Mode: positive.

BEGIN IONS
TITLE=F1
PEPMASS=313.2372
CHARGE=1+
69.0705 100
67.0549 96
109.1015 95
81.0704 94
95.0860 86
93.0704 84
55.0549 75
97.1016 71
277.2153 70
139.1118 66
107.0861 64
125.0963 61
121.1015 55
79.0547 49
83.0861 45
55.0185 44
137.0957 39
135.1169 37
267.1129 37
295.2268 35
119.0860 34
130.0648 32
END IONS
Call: The ion is C18H33O4+. Confidence 1.00. Elutes at 4.1 min.
Assigned peaks: 295.2268 = C18H31O3+ (loss of H2O); 139.1118 = C9H15O+; 137.0957 = C9H13O+; 135.1169 = C10H15+; 125.0963 = C8H13O+; 121.1015 = C9H13+; 119.0860 = C9H11+; 109.1015 = C8H13+; 107.0861 = C8H11+; 97.1016 = C7H13+; 95.0860 = C7H11+; 93.0704 = C7H9+; 83.0861 = C6H11+; 81.0704 = C6H9+; 79.0547 = C6H7+; 69.0705 = C5H9+; 67.0549 = C5H7+; 55.0549 = C4H7+; 55.0185 = C3H3O+

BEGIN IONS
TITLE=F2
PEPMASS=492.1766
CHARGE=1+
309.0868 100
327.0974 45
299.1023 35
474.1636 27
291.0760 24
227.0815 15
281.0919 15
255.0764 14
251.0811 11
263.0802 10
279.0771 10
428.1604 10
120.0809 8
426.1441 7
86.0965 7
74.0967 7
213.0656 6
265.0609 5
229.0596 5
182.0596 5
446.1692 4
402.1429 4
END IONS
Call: Ion C26H26N3O7+, likely [M+H]+ of C26H25N3O7; structure open. Confidence 0.98. Elutes at 4.2 min.
Assigned peaks: 428.1604 = C25H22N3O4+ (loss of CH2O2 + H2O); 309.0868 = C17H13N2O4+; 281.0919 = C16H13N2O3+; 279.0771 = C16H11N2O3+; 265.0609 = C15H9N2O3+; 263.0802 = C13H13NO5+•; 255.0764 = C14H11N2O3+; 227.0815 = C13H11N2O2+; 213.0656 = C12H9N2O2+; 182.0596 = C12H8NO+; 120.0809 = C8H10N+; 86.0965 = C5H12N+; 74.0967 = C4H12N+

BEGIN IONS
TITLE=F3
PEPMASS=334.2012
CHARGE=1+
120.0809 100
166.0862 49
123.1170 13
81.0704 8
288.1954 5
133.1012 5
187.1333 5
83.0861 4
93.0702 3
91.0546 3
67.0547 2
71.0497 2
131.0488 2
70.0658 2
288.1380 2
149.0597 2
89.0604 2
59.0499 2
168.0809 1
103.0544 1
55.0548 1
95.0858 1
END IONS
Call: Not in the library, but it fragments like 3-hydroxynonanoyl phenylalanine (CCCCCCC(O)CC(=O)NC(Cc1ccccc1)C(=O)O) offset by +12.0000 = +C. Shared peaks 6, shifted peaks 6. Formula C19H27NO4, [M+H]+. The formula is firmer than the structure. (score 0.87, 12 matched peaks). Elutes at 4.2 min.
Assigned peaks: 166.0862 = C9H12NO2+; 149.0597 = C9H9O2+; 133.1012 = C10H13+; 131.0488 = C9H7O+; 123.1170 = C9H15+; 120.0809 = C8H10N+; 95.0858 = C7H11+; 93.0702 = C7H9+; 91.0546 = C7H7+; 81.0704 = C6H9+; 67.0547 = C5H7+; 55.0548 = C4H7+

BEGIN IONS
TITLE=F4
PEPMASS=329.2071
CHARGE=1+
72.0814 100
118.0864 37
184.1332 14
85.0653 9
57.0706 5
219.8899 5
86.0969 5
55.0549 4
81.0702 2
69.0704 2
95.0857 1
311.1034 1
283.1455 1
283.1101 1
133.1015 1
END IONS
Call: Ion C16H29N2O5+, likely [M+H]+ of C16H28N2O5; structure open. Confidence 0.97. Elutes at 4.3 min.
Candidates for C16H28N2O5 [M+H]+, with the chance of each: CC(C)CC(=O)C(=O)NC(C(=O)NC(C(=O)O)C(C)C)C(C)C (in silico): 0.10; not listed: 0.90
Assigned peaks: 184.1332 = C10H18NO2+; 118.0864 = C5H12NO2+; 86.0969 = C5H12N+; 85.0653 = C5H9O+; 72.0814 = C4H10N+; 57.0706 = C4H9+; 55.0549 = C4H7+

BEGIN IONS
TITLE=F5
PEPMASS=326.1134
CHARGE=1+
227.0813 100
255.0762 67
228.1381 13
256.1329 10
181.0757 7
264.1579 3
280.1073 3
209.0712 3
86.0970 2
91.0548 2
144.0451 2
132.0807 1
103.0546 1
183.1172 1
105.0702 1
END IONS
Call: Ion C17H16N3O4+, likely [M+H]+ of C17H15N3O4; structure open. Class: Harmala alkaloids. Confidence 1.00. Elutes at 4.3 min.
Candidates for C17H15N3O4 [M+H]+, with the chance of each: CC(=O)c1nc(C(=O)NC(C)C(=O)O)cc2c1[nH]c1ccccc12 (in silico): 0.21; not listed: 0.79
Assigned peaks: 255.0762 = C14H11N2O3+ (loss of C3H5NO); 227.0813 = C13H11N2O2+ (loss of C4H5NO2); 181.0757 = C12H9N2+

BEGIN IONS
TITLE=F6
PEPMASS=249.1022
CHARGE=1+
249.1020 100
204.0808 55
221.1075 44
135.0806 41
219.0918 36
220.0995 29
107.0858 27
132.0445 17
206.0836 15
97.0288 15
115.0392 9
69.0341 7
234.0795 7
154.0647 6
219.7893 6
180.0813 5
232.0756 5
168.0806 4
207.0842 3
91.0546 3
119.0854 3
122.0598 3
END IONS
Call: The ion is C16H13N2O+. Confidence 1.00. Elutes at 4.3 min.
Assigned peaks: 249.1020 = C16H13N2O+ (precursor); 234.0795 = C15H10N2O+•; 232.0756 = C16H10NO+ (loss of NH3); 221.1075 = C15H13N2+ (loss of CO); 220.0995 = C15H12N2+•; 219.0918 = C15H11N2+ (loss of CH2O); 204.0808 = C15H10N+ (loss of CH3NO); 180.0813 = C13H10N+ (loss of C3H3NO); 168.0806 = C12H10N+ (loss of C4H3NO); 154.0647 = C11H8N+ (loss of C5H5NO); 132.0445 = C8H6NO+; 122.0598 = C7H8NO+; 91.0546 = C7H7+; 69.0341 = C4H5O+

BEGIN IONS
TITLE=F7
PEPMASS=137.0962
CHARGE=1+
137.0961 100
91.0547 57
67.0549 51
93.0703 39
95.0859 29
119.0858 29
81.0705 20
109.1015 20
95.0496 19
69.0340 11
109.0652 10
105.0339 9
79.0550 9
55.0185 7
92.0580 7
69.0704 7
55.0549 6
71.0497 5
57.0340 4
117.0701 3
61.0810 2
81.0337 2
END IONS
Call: The ion is C9H13O+. Confidence 1.00. Elutes at 4.3 min.
Assigned peaks: 137.0961 = C9H13O+ (precursor); 119.0858 = C9H11+ (loss of H2O); 109.1015 = C8H13+ (loss of CO); 109.0652 = C7H9O+ (loss of C2H4); 95.0859 = C7H11+ (loss of C2H2O); 95.0496 = C6H7O+ (loss of C3H6); 93.0703 = C7H9+ (loss of C2H4O); 91.0547 = C7H7+ (loss of C2H6O); 81.0705 = C6H9+ (loss of C3H4O); 79.0550 = C6H7+ (loss of C3H6O); 71.0497 = C4H7O+ (loss of C5H6); 69.0704 = C5H9+ (loss of C4H4O); 69.0340 = C4H5O+ (loss of C5H8); 67.0549 = C5H7+ (loss of C4H6O); 57.0340 = C3H5O+ (loss of C6H8); 55.0549 = C4H7+ (loss of C5H6O); 55.0185 = C3H3O+ (loss of C6H10)

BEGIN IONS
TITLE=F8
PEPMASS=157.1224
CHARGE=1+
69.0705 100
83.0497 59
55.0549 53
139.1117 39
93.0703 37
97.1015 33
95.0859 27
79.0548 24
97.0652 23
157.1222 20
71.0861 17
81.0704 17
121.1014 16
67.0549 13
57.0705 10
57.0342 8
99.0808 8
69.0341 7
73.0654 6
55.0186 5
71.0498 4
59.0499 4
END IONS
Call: Ion C9H17O2+, likely [M+H]+ of C9H16O2; structure open. Confidence 0.94. Elutes at 4.4 min.
Candidates for C9H16O2 [M+H]+, with the chance of each: Hept-trans-2-en-1-yl acetate, CCCCC=CCOC(C)=O: 0.05; hex-2-en-1-yl propanoate, CCCC=CCOC(=O)CC: 0.05; Delta-nonalactone, CCCCC1CCCC(=O)O1: 0.04; Allyl hexanoate, C=CCOC(=O)CCCCC: 0.03; not listed: 0.83
Assigned peaks: 157.1222 = C9H17O2+ (precursor); 139.1117 = C9H15O+ (loss of H2O); 121.1014 = C9H13+ (loss of 2 H2O); 99.0808 = C6H11O+ (loss of C3H6O); 97.1015 = C7H13+ (loss of C2H4O2); 97.0652 = C6H9O+ (loss of C3H8O); 95.0859 = C7H11+ (loss of C2H6O2); 93.0703 = C7H9+ (loss of C2H8O2); 83.0497 = C5H7O+ (loss of C4H10O); 81.0704 = C6H9+ (loss of C3H8O2); 79.0548 = C6H7+ (loss of C3H10O2); 73.0654 = C4H9O+ (loss of C5H8O); 71.0861 = C5H11+ (loss of C4H6O2); 71.0498 = C4H7O+ (loss of C5H10O); 69.0705 = C5H9+ (loss of C4H8O2); 69.0341 = C4H5O+ (loss of C5H12O); 67.0549 = C5H7+ (loss of C4H10O2); 57.0705 = C4H9+; 57.0342 = C3H5O+; 55.0549 = C4H7+; 55.0186 = C3H3O+

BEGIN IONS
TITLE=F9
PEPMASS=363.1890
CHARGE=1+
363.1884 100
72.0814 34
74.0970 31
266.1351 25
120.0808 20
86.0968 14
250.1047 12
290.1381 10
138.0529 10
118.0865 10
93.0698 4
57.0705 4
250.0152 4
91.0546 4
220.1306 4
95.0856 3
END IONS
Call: Ion C17H28N2NaO5+, likely [M+Na]+ of C17H28N2O5; structure open. Confidence 0.96. Elutes at 4.4 min.
Assigned peaks: 363.1884 = C17H28N2NaO5+ (precursor); 250.1047 = C11H17NNaO4+; 220.1306 = C11H19NNaO2+; 138.0529 = C5H9NNaO2+; 120.0808 = C8H10N+; 118.0865 = C5H12NO2+; 95.0856 = C7H11+; 93.0698 = C7H9+; 91.0546 = C7H7+; 86.0968 = C5H12N+; 74.0970 = C4H12N+; 72.0814 = C4H10N+; 57.0705 = C4H9+

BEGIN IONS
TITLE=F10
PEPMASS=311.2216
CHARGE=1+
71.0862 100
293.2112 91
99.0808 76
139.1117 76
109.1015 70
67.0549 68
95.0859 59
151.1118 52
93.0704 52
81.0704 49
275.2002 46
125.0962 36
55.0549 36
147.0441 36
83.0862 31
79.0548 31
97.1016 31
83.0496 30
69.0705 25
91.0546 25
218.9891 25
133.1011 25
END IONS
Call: Level 3: related to FA 18:3;O, with +O (+15.9949 Da). (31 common, 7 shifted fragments) Formula C18H30O4, [M+H]+. Reads as an extra oxygen (hydroxylated or oxidized form). The formula is firmer than the structure. Elutes at 4.4 min.
Assigned peaks: 293.2112 = C18H29O3+ (loss of H2O); 151.1118 = C10H15O+; 139.1117 = C9H15O+; 133.1011 = C10H13+; 125.0962 = C8H13O+; 109.1015 = C8H13+; 99.0808 = C6H11O+; 97.1016 = C7H13+; 95.0859 = C7H11+; 93.0704 = C7H9+; 91.0546 = C7H7+; 83.0862 = C6H11+; 83.0496 = C5H7O+; 81.0704 = C6H9+; 79.0548 = C6H7+; 71.0862 = C5H11+; 69.0705 = C5H9+; 67.0549 = C5H7+; 55.0549 = C4H7+

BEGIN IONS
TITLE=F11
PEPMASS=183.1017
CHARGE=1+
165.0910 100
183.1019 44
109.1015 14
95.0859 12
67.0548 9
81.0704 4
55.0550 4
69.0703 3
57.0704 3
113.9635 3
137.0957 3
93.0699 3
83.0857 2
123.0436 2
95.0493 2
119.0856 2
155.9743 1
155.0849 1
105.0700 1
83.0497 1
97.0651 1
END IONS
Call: Ion C10H15O3+, likely [M+H]+ of C10H14O3; structure open. Confidence 0.98. Elutes at 4.4 min.
Assigned peaks: 183.1019 = C10H15O3+ (precursor); 165.0910 = C10H13O2+ (loss of H2O); 109.1015 = C8H13+ (loss of C2H2O3); 95.0859 = C7H11+ (loss of C3H4O3); 81.0704 = C6H9+; 67.0548 = C5H7+

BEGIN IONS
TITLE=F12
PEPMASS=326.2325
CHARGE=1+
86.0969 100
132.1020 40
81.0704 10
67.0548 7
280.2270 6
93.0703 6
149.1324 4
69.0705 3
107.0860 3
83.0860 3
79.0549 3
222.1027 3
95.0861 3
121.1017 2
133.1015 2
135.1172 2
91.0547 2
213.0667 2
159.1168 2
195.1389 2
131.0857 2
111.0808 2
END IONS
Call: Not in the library, but it fragments like FA 12:1 amide of leucine offset by +13.9793 = +O -H2. 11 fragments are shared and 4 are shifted. Ion C18H32NO4+, neutral C18H31NO4. Suggests CH2 oxidized to a carbonyl. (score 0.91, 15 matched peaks). Elutes at 4.5 min.
Assigned peaks: 280.2270 = C17H30NO2+ (loss of CH2O2); 195.1389 = C12H19O2+; 132.1020 = C6H14NO2+; 121.1017 = C9H13+; 111.0808 = C7H11O+; 107.0860 = C8H11+; 95.0861 = C7H11+; 93.0703 = C7H9+; 86.0969 = C5H12N+; 83.0860 = C6H11+; 81.0704 = C6H9+; 79.0549 = C6H7+; 69.0705 = C5H9+; 67.0548 = C5H7+

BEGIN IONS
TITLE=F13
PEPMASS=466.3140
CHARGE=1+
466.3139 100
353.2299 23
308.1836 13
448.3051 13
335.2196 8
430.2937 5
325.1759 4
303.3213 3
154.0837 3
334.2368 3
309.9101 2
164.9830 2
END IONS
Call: Ion C24H45NNaO6+, likely [M+Na]+ of C24H45NO6; structure open. Confidence 0.97. Elutes at 4.5 min.
Assigned peaks: 466.3139 = C24H45NNaO6+ (precursor); 448.3051 = C24H43NNaO5+ (loss of H2O); 353.2299 = C18H34NaO5+; 335.2196 = C18H32NaO4+; 334.2368 = C18H33NNaO3+; 308.1836 = C15H27NNaO4+; 154.0837 = C6H13NNaO2+

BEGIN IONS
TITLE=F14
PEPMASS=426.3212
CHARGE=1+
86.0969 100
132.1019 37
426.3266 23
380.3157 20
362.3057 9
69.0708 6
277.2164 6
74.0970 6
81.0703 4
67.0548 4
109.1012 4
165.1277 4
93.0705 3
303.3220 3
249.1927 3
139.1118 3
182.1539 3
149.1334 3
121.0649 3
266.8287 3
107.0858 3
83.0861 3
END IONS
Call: Ion C24H44NO5+, likely [M+H]+ of C24H43NO5; structure open. Confidence 0.76. Elutes at 4.5 min.
Assigned peaks: 426.3266 = C24H44NO5+ (precursor); 362.3057 = C23H40NO2+ (loss of CH2O2 + H2O); 277.2164 = C18H29O2+; 132.1019 = C6H14NO2+; 86.0969 = C5H12N+; 81.0703 = C6H9+; 74.0970 = C4H12N+; 69.0708 = C5H9+; 67.0548 = C5H7+

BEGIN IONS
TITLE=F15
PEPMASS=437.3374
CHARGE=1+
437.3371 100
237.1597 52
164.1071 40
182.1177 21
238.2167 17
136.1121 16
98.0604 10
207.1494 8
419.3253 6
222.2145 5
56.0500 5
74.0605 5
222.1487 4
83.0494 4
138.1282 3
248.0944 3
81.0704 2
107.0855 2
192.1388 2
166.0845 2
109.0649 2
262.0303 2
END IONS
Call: Ion C25H45N2O4+, likely [M+H]+ of C25H44N2O4; structure open. Confidence 0.70. Elutes at 4.6 min.
Assigned peaks: 437.3371 = C25H45N2O4+ (precursor); 238.2167 = C15H28NO+; 237.1597 = C13H21N2O2+; 222.1487 = C13H20NO2+; 207.1494 = C12H19N2O+; 182.1177 = C10H16NO2+; 164.1071 = C10H14NO+; 138.1282 = C9H16N+; 136.1121 = C9H14N+; 98.0604 = C5H8NO+; 83.0494 = C5H7O+; 74.0605 = C3H8NO+; 56.0500 = C3H6N+

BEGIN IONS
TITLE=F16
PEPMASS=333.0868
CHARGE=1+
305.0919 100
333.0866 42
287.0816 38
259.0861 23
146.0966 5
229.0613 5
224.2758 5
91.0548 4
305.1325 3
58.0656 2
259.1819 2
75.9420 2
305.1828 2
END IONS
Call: Ion C19H13N2O4+, likely [M+H]+ of C19H12N2O4; structure open. Confidence 0.99. Elutes at 4.6 min.
Candidates for C19H12N2O4 [M+H]+, with the chance of each: O=C(O)c1cc2c([nH]c3ccccc32)c(C(=O)c2ccc(O)cc2)n1 (in silico): 0.18; not listed: 0.82
Assigned peaks: 333.0866 = C19H13N2O4+ (precursor); 305.0919 = C18H13N2O3+ (loss of CO); 287.0816 = C18H11N2O2+ (loss of CH2O2); 229.0613 = C12H9N2O3+; 91.0548 = C7H7+

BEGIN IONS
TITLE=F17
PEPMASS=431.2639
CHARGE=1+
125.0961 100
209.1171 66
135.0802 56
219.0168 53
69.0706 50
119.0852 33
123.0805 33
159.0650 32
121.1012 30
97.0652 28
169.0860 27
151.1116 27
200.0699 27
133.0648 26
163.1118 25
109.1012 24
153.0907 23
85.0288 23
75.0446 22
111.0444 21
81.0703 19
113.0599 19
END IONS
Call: Ion C22H39O8+, likely [M+H]+ of C22H38O8; structure open. Confidence 0.97. Elutes at 4.6 min.
Assigned peaks: 209.1171 = C12H17O3+; 169.0860 = C9H13O3+; 163.1118 = C11H15O+; 159.0650 = C7H11O4+; 153.0907 = C9H13O2+; 151.1116 = C10H15O+; 135.0802 = C9H11O+; 133.0648 = C9H9O+; 125.0961 = C8H13O+; 123.0805 = C8H11O+; 121.1012 = C9H13+; 119.0852 = C9H11+; 113.0599 = C6H9O2+; 111.0444 = C6H7O2+; 109.1012 = C8H13+; 97.0652 = C6H9O+; 85.0288 = C4H5O2+; 81.0703 = C6H9+; 75.0446 = C3H7O2+; 69.0706 = C5H9+

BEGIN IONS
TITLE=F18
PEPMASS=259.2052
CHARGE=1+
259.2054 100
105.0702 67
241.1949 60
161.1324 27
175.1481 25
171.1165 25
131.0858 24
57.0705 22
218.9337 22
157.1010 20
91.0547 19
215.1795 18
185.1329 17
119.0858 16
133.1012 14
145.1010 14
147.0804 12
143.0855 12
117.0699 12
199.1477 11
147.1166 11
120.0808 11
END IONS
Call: Precursor ion composition C18H27O+; no structure assigned. Elutes at 4.8 min.
Assigned peaks: 259.2054 = C18H27O+ (precursor); 241.1949 = C18H25+ (loss of H2O); 215.1795 = C16H23+ (loss of C2H4O); 199.1477 = C15H19+ (loss of C3H8O); 185.1329 = C14H17+ (loss of C4H10O); 175.1481 = C13H19+ (loss of C5H8O); 171.1165 = C13H15+ (loss of C5H12O); 161.1324 = C12H17+ (loss of C6H10O); 157.1010 = C12H13+; 147.1166 = C11H15+; 147.0804 = C10H11O+; 145.1010 = C11H13+; 143.0855 = C11H11+; 133.1012 = C10H13+; 131.0858 = C10H11+; 119.0858 = C9H11+; 117.0699 = C9H9+; 105.0702 = C8H9+; 91.0547 = C7H7+; 57.0705 = C4H9+

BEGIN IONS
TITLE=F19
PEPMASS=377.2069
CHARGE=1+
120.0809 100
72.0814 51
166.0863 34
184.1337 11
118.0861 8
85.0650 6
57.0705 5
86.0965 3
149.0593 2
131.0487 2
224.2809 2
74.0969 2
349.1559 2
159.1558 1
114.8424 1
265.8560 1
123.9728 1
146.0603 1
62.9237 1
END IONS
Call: Ion C20H29N2O5+, likely [M+H]+ of C20H28N2O5; structure open. Confidence 0.99. Elutes at 4.8 min.
Assigned peaks: 184.1337 = C10H18NO2+; 166.0863 = C9H12NO2+; 120.0809 = C8H10N+; 118.0861 = C5H12NO2+; 85.0650 = C5H9O+; 72.0814 = C4H10N+; 57.0705 = C4H9+

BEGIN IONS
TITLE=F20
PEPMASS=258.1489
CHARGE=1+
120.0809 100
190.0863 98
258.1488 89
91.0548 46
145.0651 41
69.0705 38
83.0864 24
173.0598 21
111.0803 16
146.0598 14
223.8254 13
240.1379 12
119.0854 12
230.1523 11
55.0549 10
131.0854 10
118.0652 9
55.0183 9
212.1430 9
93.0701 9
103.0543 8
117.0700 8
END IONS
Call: The ion is C16H20NO2+. Confidence 0.99. Elutes at 4.8 min.
Assigned peaks: 258.1488 = C16H20NO2+ (precursor); 212.1430 = C15H18N+ (loss of CH2O2); 190.0863 = C11H12NO2+ (loss of C5H8); 173.0598 = C11H9O2+ (loss of C5H11N); 146.0598 = C9H8NO+; 145.0651 = C10H9O+; 131.0854 = C10H11+; 120.0809 = C8H10N+; 119.0854 = C9H11+; 118.0652 = C8H8N+; 117.0700 = C9H9+; 111.0803 = C7H11O+; 103.0543 = C8H7+; 93.0701 = C7H9+; 91.0548 = C7H7+; 83.0864 = C6H11+; 69.0705 = C5H9+; 55.0549 = C4H7+; 55.0183 = C3H3O+

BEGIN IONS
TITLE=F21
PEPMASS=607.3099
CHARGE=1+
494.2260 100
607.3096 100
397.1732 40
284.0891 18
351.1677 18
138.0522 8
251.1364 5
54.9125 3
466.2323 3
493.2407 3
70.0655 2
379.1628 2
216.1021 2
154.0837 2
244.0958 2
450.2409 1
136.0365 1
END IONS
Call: Not annotated. Elutes at 4.9 min.

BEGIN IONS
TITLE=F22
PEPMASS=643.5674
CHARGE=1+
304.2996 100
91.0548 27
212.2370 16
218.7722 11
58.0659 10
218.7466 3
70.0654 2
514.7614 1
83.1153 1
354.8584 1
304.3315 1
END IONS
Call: Not annotated. Elutes at 4.9 min.

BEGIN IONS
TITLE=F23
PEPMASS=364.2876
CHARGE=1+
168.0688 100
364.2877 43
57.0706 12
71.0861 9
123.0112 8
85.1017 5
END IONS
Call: The ion is C19H42NO3S+. Confidence 0.98. Elutes at 5.0 min.
Candidates for C19H41NO3S [M+H]+, with the chance of each: Zwittergent 3-14, CCCCCCCCCCCCCC[N+](C)(C)CCCS(=O)(=O)[O-]: 0.30; not listed: 0.70
Assigned peaks: 364.2877 = C19H42NO3S+ (precursor); 168.0688 = C5H14NO3S+; 123.0112 = C3H7O3S+; 85.1017 = C6H13+; 71.0861 = C5H11+; 57.0706 = C4H9+

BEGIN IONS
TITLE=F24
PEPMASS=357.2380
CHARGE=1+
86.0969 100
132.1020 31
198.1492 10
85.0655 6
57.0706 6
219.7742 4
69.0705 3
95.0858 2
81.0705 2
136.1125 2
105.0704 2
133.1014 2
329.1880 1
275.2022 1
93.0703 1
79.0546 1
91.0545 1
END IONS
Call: Ion C18H33N2O5+, likely [M+H]+ of C18H32N2O5; structure open. Confidence 0.98. Elutes at 5.0 min.
Assigned peaks: 198.1492 = C11H20NO2+; 132.1020 = C6H14NO2+; 86.0969 = C5H12N+; 85.0655 = C5H9O+; 57.0706 = C4H9+

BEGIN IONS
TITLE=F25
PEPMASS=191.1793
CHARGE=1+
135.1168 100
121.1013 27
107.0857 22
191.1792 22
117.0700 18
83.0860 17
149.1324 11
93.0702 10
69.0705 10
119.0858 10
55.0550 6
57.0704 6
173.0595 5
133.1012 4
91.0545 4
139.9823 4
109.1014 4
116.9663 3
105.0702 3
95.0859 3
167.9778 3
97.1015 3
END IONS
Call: The ion is C14H23+. Confidence 1.00. Elutes at 5.0 min.
Assigned peaks: 191.1792 = C14H23+ (precursor); 149.1324 = C11H17+ (loss of C3H6); 135.1168 = C10H15+ (loss of C4H8); 133.1012 = C10H13+ (loss of C4H10); 121.1013 = C9H13+ (loss of C5H10); 119.0858 = C9H11+ (loss of C5H12); 107.0857 = C8H11+ (loss of C6H12); 93.0702 = C7H9+ (loss of C7H14); 91.0545 = C7H7+; 83.0860 = C6H11+; 69.0705 = C5H9+; 57.0704 = C4H9+; 55.0550 = C4H7+

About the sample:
Organisms in the study include: Botrytis cinerea, Bacillus subtilis
Acquired on: Q Exactive HF
Sample metadata: method: C18 LC-MS positive mode, Q Exactive HF, DDA
Dataset: Botrytis-Bacillus - Interaction
